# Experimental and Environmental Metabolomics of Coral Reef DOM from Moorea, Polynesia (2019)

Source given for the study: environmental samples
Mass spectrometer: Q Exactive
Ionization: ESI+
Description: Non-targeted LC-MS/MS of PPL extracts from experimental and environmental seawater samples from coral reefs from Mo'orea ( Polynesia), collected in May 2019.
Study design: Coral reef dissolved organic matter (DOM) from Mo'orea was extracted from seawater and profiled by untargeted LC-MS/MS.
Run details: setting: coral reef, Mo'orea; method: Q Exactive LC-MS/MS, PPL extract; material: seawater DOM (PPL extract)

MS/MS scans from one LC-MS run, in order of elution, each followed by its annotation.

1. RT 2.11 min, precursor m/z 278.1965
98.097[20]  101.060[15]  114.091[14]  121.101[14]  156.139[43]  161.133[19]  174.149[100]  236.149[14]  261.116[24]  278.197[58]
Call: The ion is C13H28NO5+.

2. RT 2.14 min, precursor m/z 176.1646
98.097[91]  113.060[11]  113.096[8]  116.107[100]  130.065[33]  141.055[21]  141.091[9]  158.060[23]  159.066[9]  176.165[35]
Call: C9H22NO2+; most likely C9H21NO2 as [M+H]+. No structure assigned.

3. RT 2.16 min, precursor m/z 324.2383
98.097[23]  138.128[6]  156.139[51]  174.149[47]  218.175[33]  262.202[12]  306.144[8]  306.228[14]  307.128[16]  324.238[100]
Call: C15H34NO6+; most likely C15H33NO6 as [M+H]+. No structure assigned.

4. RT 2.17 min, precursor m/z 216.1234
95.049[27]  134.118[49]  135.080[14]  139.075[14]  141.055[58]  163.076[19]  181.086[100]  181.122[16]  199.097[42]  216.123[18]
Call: The ion is C10H18NO4+.

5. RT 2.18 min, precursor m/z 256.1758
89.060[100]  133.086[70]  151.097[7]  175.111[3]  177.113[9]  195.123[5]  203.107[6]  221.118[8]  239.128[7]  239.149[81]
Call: C10H22O6, seen as [M+NH4]+; assigned to pentaethylene glycol, OCCOCCOCCOCCOCCO.
Structure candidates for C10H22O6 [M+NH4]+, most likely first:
90% pentaethylene glycol, OCCOCCOCCOCCOCCO
10% something else
